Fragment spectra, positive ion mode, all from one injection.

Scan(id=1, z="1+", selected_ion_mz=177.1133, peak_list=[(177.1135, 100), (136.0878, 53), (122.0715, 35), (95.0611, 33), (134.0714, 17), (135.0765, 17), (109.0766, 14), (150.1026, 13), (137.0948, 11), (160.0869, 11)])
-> Ion formula C9H13N4+; adduct and structure open. Confidence 1.00. tR 716 s.
Assigned peaks: m/z 95.0611 C5H7N2+ loss of C4H6N2; m/z 109.0766 C6H9N2+ loss of C3H4N2; m/z 122.0715 C6H8N3+ loss of C3H5N; m/z 134.0714 C7H8N3+ loss of C2H5N; m/z 136.0878 C7H10N3+ loss of C2H3N; m/z 137.0948 C7H11N3+•; m/z 150.1026 C8H12N3+ loss of HCN; m/z 160.0869 C9H10N3+ loss of NH3; m/z 177.1135 C9H13N4+ (precursor)

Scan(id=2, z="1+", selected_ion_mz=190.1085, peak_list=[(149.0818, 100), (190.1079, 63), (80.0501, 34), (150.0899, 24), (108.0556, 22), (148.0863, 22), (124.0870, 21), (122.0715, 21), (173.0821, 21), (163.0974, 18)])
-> Ion formula C9H12N5+; adduct and structure open. Confidence 0.99. tR 711 s.
Assigned peaks: m/z 80.0501 C5H6N+; m/z 108.0556 C5H6N3+ loss of C4H6N2; m/z 122.0715 C6H8N3+ loss of C3H4N2; m/z 124.0870 C6H10N3+ loss of C3H2N2; m/z 148.0863 C8H10N3+ loss of CH2N2; m/z 149.0818 C7H9N4+ loss of C2H3N; m/z 150.0899 C7H10N4+•; m/z 163.0974 C8H11N4+ loss of HCN; m/z 173.0821 C9H9N4+ loss of NH3; m/z 190.1079 C9H12N5+ (precursor)

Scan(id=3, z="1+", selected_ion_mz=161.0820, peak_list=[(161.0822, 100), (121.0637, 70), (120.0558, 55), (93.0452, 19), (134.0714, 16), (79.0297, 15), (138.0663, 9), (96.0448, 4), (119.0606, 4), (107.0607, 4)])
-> Ion formula C8H9N4+; adduct and structure open. Confidence 1.00. tR 710 s.
Assigned peaks: m/z 79.0297 C4H3N2+ loss of C4H6N2; m/z 93.0452 C5H5N2+ loss of C3H4N2; m/z 107.0607 C6H7N2+ loss of C2H2N2; m/z 119.0606 C7H7N2+ loss of CH2N2; m/z 120.0558 C6H6N3+ loss of C2H3N; m/z 121.0637 C6H7N3+•; m/z 134.0714 C7H8N3+ loss of HCN; m/z 161.0822 C8H9N4+ (precursor)

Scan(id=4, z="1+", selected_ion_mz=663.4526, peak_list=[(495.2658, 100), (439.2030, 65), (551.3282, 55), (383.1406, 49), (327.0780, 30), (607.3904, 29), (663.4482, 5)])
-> Tris(2,4-di-tert-butylphenyl)phosphate, C42H63O4P, [M+H]+, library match (level 2). SMILES CC(C)(C)c1ccc(OP(=O)(Oc2ccc(C(C)(C)C)cc2C(C)(C)C)Oc2ccc(C(C)(C)C)cc2C(C)(C)C)c(C(C)(C)C)c1. tR 721 s.
Assigned peaks: m/z 383.1406 C22H24O4P+; m/z 439.2030 C26H32O4P+; m/z 495.2658 C30H40O4P+; m/z 551.3282 C34H48O4P+; m/z 607.3904 C38H56O4P+ loss of C4H8; m/z 663.4482 C42H64O4P+ (precursor)

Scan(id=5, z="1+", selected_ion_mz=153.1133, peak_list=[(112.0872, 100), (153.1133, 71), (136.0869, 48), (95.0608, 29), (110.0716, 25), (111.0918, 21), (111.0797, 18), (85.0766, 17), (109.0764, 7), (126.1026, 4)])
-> Ion formula C7H13N4+; adduct and structure open. Confidence 1.00. tR 716 s.
Assigned peaks: m/z 85.0766 C4H9N2+ loss of C3H4N2; m/z 95.0608 C5H7N2+ loss of C2H6N2; m/z 109.0764 C6H9N2+ loss of CH4N2; m/z 110.0716 C5H8N3+ loss of C2H5N; m/z 111.0918 C6H11N2+ loss of CH2N2; m/z 112.0872 C5H10N3+ loss of C2H3N; m/z 136.0869 C7H10N3+ loss of NH3; m/z 153.1133 C7H13N4+ (precursor)

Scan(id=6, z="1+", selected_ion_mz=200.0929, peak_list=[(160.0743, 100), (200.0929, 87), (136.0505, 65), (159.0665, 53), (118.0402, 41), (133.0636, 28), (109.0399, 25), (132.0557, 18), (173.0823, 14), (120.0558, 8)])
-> Ion formula C10H10N5+; adduct and structure open. Confidence 0.93. tR 714 s.
Assigned peaks: m/z 118.0402 C6H4N3+ loss of C4H6N2; m/z 120.0558 C6H6N3+ loss of C4H4N2; m/z 132.0557 C7H6N3+ loss of C3H4N2; m/z 133.0636 C7H7N3+•; m/z 159.0665 C8H7N4+ loss of C2H3N; m/z 160.0743 C8H8N4+•; m/z 173.0823 C9H9N4+ loss of HCN; m/z 200.0929 C10H10N5+ (precursor)

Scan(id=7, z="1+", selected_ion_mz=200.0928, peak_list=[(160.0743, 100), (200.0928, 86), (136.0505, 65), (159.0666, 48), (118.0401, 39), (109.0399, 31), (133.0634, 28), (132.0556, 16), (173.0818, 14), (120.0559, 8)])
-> Ion formula C10H10N5+; adduct and structure open. Confidence 0.93. tR 721 s.
Assigned peaks: m/z 118.0401 C6H4N3+ loss of C4H6N2; m/z 120.0559 C6H6N3+ loss of C4H4N2; m/z 132.0556 C7H6N3+ loss of C3H4N2; m/z 133.0634 C7H7N3+•; m/z 159.0666 C8H7N4+ loss of C2H3N; m/z 160.0743 C8H8N4+•; m/z 173.0818 C9H9N4+ loss of HCN; m/z 200.0928 C10H10N5+ (precursor)

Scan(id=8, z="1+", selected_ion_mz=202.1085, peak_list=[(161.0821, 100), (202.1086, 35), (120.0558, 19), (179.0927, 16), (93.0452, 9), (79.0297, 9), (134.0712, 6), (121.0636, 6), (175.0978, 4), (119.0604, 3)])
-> Ion formula C10H12N5+; adduct and structure open. Confidence 0.99. tR 734 s.
Assigned peaks: m/z 79.0297 C4H3N2+; m/z 93.0452 C5H5N2+; m/z 120.0558 C6H6N3+ loss of C4H6N2; m/z 134.0712 C7H8N3+ loss of C3H4N2; m/z 161.0821 C8H9N4+ loss of C2H3N; m/z 175.0978 C9H11N4+ loss of HCN; m/z 202.1086 C10H12N5+ (precursor)

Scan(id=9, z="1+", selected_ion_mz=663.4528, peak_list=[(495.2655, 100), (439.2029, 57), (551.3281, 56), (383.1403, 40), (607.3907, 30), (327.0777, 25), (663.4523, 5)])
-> Neutral formula C42H63O4P ([M+H]+); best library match Tris(2,4-di-tert-butylphenyl)phosphate, SMILES CC(C)(C)c1ccc(OP(=O)(Oc2ccc(C(C)(C)C)cc2C(C)(C)C)Oc2ccc(C(C)(C)C)cc2C(C)(C)C)c(C(C)(C)C)c1. tR 727 s.
Assigned peaks: m/z 383.1403 C22H24O4P+; m/z 439.2029 C26H32O4P+; m/z 495.2655 C30H40O4P+; m/z 551.3281 C34H48O4P+; m/z 607.3907 C38H56O4P+ loss of C4H8; m/z 663.4523 C42H64O4P+ (precursor)

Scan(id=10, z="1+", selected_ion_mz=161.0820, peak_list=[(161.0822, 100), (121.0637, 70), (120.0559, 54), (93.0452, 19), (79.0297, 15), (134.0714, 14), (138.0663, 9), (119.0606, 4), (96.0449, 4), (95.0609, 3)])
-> Ion formula C8H9N4+; adduct and structure open. Confidence 1.00. tR 715 s.
Assigned peaks: m/z 79.0297 C4H3N2+ loss of C4H6N2; m/z 93.0452 C5H5N2+ loss of C3H4N2; m/z 95.0609 C5H7N2+ loss of C3H2N2; m/z 119.0606 C7H7N2+ loss of CH2N2; m/z 120.0559 C6H6N3+ loss of C2H3N; m/z 121.0637 C6H7N3+•; m/z 134.0714 C7H8N3+ loss of HCN; m/z 161.0822 C8H9N4+ (precursor)

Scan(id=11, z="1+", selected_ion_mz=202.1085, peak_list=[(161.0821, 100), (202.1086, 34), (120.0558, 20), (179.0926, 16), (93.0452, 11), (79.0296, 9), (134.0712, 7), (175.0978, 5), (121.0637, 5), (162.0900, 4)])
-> Ion formula C10H12N5+; adduct and structure open. Confidence 0.99. tR 729 s.
Assigned peaks: m/z 79.0296 C4H3N2+; m/z 93.0452 C5H5N2+; m/z 120.0558 C6H6N3+ loss of C4H6N2; m/z 134.0712 C7H8N3+ loss of C3H4N2; m/z 161.0821 C8H9N4+ loss of C2H3N; m/z 175.0978 C9H11N4+ loss of HCN; m/z 202.1086 C10H12N5+ (precursor)

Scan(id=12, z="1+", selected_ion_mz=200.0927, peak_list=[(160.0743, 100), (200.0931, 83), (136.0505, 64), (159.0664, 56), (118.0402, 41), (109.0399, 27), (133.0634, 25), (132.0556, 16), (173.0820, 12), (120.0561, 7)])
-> Ion formula C10H10N5+; adduct and structure open. Confidence 0.93. tR 734 s.
Assigned peaks: m/z 118.0402 C6H4N3+ loss of C4H6N2; m/z 120.0561 C6H6N3+ loss of C4H4N2; m/z 132.0556 C7H6N3+ loss of C3H4N2; m/z 133.0634 C7H7N3+•; m/z 159.0664 C8H7N4+ loss of C2H3N; m/z 160.0743 C8H8N4+•; m/z 173.0820 C9H9N4+ loss of HCN; m/z 200.0931 C10H10N5+ (precursor)

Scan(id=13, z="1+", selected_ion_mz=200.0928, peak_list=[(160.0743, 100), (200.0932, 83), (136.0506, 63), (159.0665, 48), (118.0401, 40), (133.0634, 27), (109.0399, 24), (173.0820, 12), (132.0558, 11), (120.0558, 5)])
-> Ion formula C10H10N5+; adduct and structure open. Confidence 0.93. tR 728 s.
Assigned peaks: m/z 118.0401 C6H4N3+ loss of C4H6N2; m/z 120.0558 C6H6N3+ loss of C4H4N2; m/z 132.0558 C7H6N3+ loss of C3H4N2; m/z 133.0634 C7H7N3+•; m/z 159.0665 C8H7N4+ loss of C2H3N; m/z 160.0743 C8H8N4+•; m/z 173.0820 C9H9N4+ loss of HCN; m/z 200.0932 C10H10N5+ (precursor)

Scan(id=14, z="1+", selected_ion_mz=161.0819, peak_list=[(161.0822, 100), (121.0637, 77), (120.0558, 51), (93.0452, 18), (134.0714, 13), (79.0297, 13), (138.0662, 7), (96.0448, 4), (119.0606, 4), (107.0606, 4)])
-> Ion formula C8H9N4+; adduct and structure open. Confidence 1.00. tR 733 s.
Assigned peaks: m/z 79.0297 C4H3N2+ loss of C4H6N2; m/z 93.0452 C5H5N2+ loss of C3H4N2; m/z 107.0606 C6H7N2+ loss of C2H2N2; m/z 119.0606 C7H7N2+ loss of CH2N2; m/z 120.0558 C6H6N3+ loss of C2H3N; m/z 121.0637 C6H7N3+•; m/z 134.0714 C7H8N3+ loss of HCN; m/z 161.0822 C8H9N4+ (precursor)

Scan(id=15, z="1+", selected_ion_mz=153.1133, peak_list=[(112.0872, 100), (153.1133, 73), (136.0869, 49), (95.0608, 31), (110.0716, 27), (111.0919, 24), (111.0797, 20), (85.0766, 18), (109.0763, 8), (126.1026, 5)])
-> Ion formula C7H13N4+; adduct and structure open. Confidence 1.00. tR 710 s.
Assigned peaks: m/z 85.0766 C4H9N2+ loss of C3H4N2; m/z 95.0608 C5H7N2+ loss of C2H6N2; m/z 109.0763 C6H9N2+ loss of CH4N2; m/z 110.0716 C5H8N3+ loss of C2H5N; m/z 111.0919 C6H11N2+ loss of CH2N2; m/z 112.0872 C5H10N3+ loss of C2H3N; m/z 126.1026 C6H12N3+ loss of HCN; m/z 136.0869 C7H10N3+ loss of NH3; m/z 153.1133 C7H13N4+ (precursor)

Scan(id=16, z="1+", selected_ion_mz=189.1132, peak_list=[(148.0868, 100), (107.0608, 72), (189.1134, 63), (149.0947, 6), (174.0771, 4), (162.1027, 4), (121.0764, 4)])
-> Ion formula C10H13N4+; adduct and structure open. Confidence 0.99. tR 719 s.
Assigned peaks: m/z 107.0608 C6H7N2+ loss of C4H6N2; m/z 148.0868 C8H10N3+ loss of C2H3N; m/z 162.1027 C9H12N3+ loss of HCN; m/z 189.1134 C10H13N4+ (precursor)

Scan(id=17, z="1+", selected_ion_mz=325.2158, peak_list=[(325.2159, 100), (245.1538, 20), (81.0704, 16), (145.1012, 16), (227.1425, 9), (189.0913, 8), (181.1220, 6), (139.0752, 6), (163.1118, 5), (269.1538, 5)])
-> Ion formula C22H29O2+; adduct and structure open. Confidence 0.99. tR 710 s.
Assigned peaks: m/z 81.0704 C6H9+; m/z 139.0752 C8H11O2+; m/z 145.1012 C11H13+; m/z 163.1118 C11H15O+; m/z 181.1220 C11H17O2+; m/z 189.0913 C12H13O2+; m/z 227.1425 C16H19O+ loss of C6H10O; m/z 245.1538 C16H21O2+ loss of C6H8; m/z 269.1538 C18H21O2+ loss of C4H8; m/z 325.2159 C22H29O2+ (precursor)

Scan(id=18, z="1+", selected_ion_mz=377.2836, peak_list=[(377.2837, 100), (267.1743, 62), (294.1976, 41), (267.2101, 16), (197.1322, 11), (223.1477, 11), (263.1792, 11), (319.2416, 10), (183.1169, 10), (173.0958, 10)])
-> Ion formula probably C27H37O+. Confidence 0.87. tR 714 s.
Assigned peaks: m/z 173.0958 C12H13O+; m/z 183.1169 C14H15+; m/z 197.1322 C15H17+; m/z 223.1477 C17H19+; m/z 263.1792 C20H23+; m/z 267.1743 C19H23O+; m/z 294.1976 C21H26O+•; m/z 319.2416 C24H31+ loss of C3H6O; m/z 377.2837 C27H37O+ (precursor)

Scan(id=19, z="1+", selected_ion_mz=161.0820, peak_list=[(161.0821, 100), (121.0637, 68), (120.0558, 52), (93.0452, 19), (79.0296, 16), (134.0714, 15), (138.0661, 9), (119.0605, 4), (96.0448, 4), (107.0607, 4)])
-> Ion formula C8H9N4+; adduct and structure open. Confidence 1.00. tR 721 s.
Assigned peaks: m/z 79.0296 C4H3N2+ loss of C4H6N2; m/z 93.0452 C5H5N2+ loss of C3H4N2; m/z 107.0607 C6H7N2+ loss of C2H2N2; m/z 119.0605 C7H7N2+ loss of CH2N2; m/z 120.0558 C6H6N3+ loss of C2H3N; m/z 121.0637 C6H7N3+•; m/z 134.0714 C7H8N3+ loss of HCN; m/z 161.0821 C8H9N4+ (precursor)

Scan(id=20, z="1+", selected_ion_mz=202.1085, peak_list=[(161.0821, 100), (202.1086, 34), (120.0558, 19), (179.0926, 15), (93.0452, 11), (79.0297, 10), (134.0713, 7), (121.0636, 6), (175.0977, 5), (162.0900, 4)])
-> Ion formula C10H12N5+; adduct and structure open. Confidence 0.99. tR 717 s.
Assigned peaks: m/z 79.0297 C4H3N2+; m/z 93.0452 C5H5N2+; m/z 120.0558 C6H6N3+ loss of C4H6N2; m/z 134.0713 C7H8N3+ loss of C3H4N2; m/z 161.0821 C8H9N4+ loss of C2H3N; m/z 175.0977 C9H11N4+ loss of HCN; m/z 202.1086 C10H12N5+ (precursor)

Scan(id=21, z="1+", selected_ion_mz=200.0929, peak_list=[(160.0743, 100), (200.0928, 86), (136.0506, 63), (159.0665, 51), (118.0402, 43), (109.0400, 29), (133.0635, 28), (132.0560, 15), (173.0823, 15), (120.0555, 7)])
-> Ion formula C10H10N5+; adduct and structure open. Confidence 0.93. tR 709 s.
Assigned peaks: m/z 118.0402 C6H4N3+ loss of C4H6N2; m/z 120.0555 C6H6N3+ loss of C4H4N2; m/z 132.0560 C7H6N3+ loss of C3H4N2; m/z 133.0635 C7H7N3+•; m/z 159.0665 C8H7N4+ loss of C2H3N; m/z 160.0743 C8H8N4+•; m/z 173.0823 C9H9N4+ loss of HCN; m/z 200.0928 C10H10N5+ (precursor)

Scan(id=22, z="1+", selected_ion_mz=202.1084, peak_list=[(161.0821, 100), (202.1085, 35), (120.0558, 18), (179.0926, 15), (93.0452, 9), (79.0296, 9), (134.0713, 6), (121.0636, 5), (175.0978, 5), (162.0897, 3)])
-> Ion formula C10H12N5+; adduct and structure open. Confidence 0.99. tR 723 s.
Assigned peaks: m/z 79.0296 C4H3N2+; m/z 93.0452 C5H5N2+; m/z 120.0558 C6H6N3+ loss of C4H6N2; m/z 134.0713 C7H8N3+ loss of C3H4N2; m/z 161.0821 C8H9N4+ loss of C2H3N; m/z 175.0978 C9H11N4+ loss of HCN; m/z 202.1085 C10H12N5+ (precursor)

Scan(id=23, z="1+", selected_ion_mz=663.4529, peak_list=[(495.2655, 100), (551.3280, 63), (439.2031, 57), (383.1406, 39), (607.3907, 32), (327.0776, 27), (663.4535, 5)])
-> Putatively Tris(2,4-di-tert-butylphenyl)phosphate (C42H63O4P, [M+H]+): c1c(C(C)(C)C)ccc(OP(=O)(Oc2ccc(C(C)(C)C)cc2C(C)(C)C)Oc2ccc(C(C)(C)C)cc2C(C)(C)C)c1C(C)(C)C. tR 732 s.
Assigned peaks: m/z 383.1406 C22H24O4P+; m/z 439.2031 C26H32O4P+; m/z 495.2655 C30H40O4P+; m/z 551.3280 C34H48O4P+; m/z 607.3907 C38H56O4P+ loss of C4H8; m/z 663.4535 C42H64O4P+ (precursor)

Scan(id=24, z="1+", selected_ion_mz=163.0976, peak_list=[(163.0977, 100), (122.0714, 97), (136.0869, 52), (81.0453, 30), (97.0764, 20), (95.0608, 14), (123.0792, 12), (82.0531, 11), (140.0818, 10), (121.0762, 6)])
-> Ion formula C8H11N4+; adduct and structure open. Confidence 1.00. tR 718 s.
Assigned peaks: m/z 81.0453 C4H5N2+ loss of C4H6N2; m/z 95.0608 C5H7N2+ loss of C3H4N2; m/z 97.0764 C5H9N2+ loss of C3H2N2; m/z 121.0762 C7H9N2+ loss of CH2N2; m/z 122.0714 C6H8N3+ loss of C2H3N; m/z 123.0792 C6H9N3+•; m/z 136.0869 C7H10N3+ loss of HCN; m/z 163.0977 C8H11N4+ (precursor)

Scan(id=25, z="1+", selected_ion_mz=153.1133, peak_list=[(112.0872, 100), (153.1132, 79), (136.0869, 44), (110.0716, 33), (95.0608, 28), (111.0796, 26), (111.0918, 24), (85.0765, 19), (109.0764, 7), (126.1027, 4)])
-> Ion formula C7H13N4+; adduct and structure open. Confidence 1.00. tR 731 s.
Assigned peaks: m/z 85.0765 C4H9N2+ loss of C3H4N2; m/z 95.0608 C5H7N2+ loss of C2H6N2; m/z 109.0764 C6H9N2+ loss of CH4N2; m/z 110.0716 C5H8N3+ loss of C2H5N; m/z 111.0918 C6H11N2+ loss of CH2N2; m/z 112.0872 C5H10N3+ loss of C2H3N; m/z 126.1027 C6H12N3+ loss of HCN; m/z 136.0869 C7H10N3+ loss of NH3; m/z 153.1132 C7H13N4+ (precursor)

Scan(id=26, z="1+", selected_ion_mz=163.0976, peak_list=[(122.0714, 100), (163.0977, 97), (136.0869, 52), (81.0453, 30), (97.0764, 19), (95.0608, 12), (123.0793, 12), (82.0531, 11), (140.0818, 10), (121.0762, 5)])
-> Ion formula C8H11N4+; adduct and structure open. Confidence 1.00. tR 732 s.
Assigned peaks: m/z 81.0453 C4H5N2+ loss of C4H6N2; m/z 95.0608 C5H7N2+ loss of C3H4N2; m/z 97.0764 C5H9N2+ loss of C3H2N2; m/z 121.0762 C7H9N2+ loss of CH2N2; m/z 122.0714 C6H8N3+ loss of C2H3N; m/z 123.0793 C6H9N3+•; m/z 136.0869 C7H10N3+ loss of HCN; m/z 163.0977 C8H11N4+ (precursor)

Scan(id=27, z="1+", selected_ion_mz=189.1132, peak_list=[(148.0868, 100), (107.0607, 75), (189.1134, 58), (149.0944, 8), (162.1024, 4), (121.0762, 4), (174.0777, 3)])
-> Ion formula C10H13N4+; adduct and structure open. Confidence 0.99. tR 728 s.
Assigned peaks: m/z 107.0607 C6H7N2+ loss of C4H6N2; m/z 121.0762 C7H9N2+ loss of C3H4N2; m/z 148.0868 C8H10N3+ loss of C2H3N; m/z 162.1024 C9H12N3+ loss of HCN; m/z 189.1134 C10H13N4+ (precursor)

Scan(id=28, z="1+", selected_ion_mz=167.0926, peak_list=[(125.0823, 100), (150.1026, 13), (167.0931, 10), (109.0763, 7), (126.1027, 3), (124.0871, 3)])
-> C7H11N4O+; most likely C7H10N4O as [M+H]+. No structure assigned. Confidence 0.93. tR 712 s.
Assigned peaks: m/z 109.0763 C6H9N2+ loss of CH2N2O; m/z 125.0823 C5H9N4+ loss of C2H2O; m/z 167.0931 C7H11N4O+ (precursor)
Structure candidates for C7H10N4O [M+H]+, most likely first: CC(=O)Nc1nc(C)nc(C)n1 (in silico): 0.06; CC(=O)Nc1nnc(C)c(C)n1 (in silico): 0.05; N-[6-(methylamino)pyrimidin-4-yl]acetamide, CNc1cc(NC(C)=O)ncn1: 0.04; something else: 0.85

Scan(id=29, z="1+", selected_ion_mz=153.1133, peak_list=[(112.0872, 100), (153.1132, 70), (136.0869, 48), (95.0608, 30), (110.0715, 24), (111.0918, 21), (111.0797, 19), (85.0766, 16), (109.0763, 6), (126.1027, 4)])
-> Ion formula C7H13N4+; adduct and structure open. Confidence 1.00. tR 722 s.
Assigned peaks: m/z 85.0766 C4H9N2+ loss of C3H4N2; m/z 95.0608 C5H7N2+ loss of C2H6N2; m/z 109.0763 C6H9N2+ loss of CH4N2; m/z 110.0715 C5H8N3+ loss of C2H5N; m/z 111.0918 C6H11N2+ loss of CH2N2; m/z 112.0872 C5H10N3+ loss of C2H3N; m/z 126.1027 C6H12N3+ loss of HCN; m/z 136.0869 C7H10N3+ loss of NH3; m/z 153.1132 C7H13N4+ (precursor)

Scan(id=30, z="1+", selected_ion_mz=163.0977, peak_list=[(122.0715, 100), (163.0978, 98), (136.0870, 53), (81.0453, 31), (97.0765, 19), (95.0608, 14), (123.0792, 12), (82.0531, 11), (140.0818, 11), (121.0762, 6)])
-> Ion formula C8H11N4+; adduct and structure open. Confidence 1.00. tR 713 s.
Assigned peaks: m/z 81.0453 C4H5N2+ loss of C4H6N2; m/z 95.0608 C5H7N2+ loss of C3H4N2; m/z 97.0765 C5H9N2+ loss of C3H2N2; m/z 121.0762 C7H9N2+ loss of CH2N2; m/z 122.0715 C6H8N3+ loss of C2H3N; m/z 123.0792 C6H9N3+•; m/z 136.0870 C7H10N3+ loss of HCN; m/z 163.0978 C8H11N4+ (precursor)

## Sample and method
Source given for the study: environmental samples
Instrument: Q Exactive
Preparation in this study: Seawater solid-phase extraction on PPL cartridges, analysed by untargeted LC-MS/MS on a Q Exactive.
Extract: PPL solid-phase extraction
Material: coastal sea water DOM
Dataset: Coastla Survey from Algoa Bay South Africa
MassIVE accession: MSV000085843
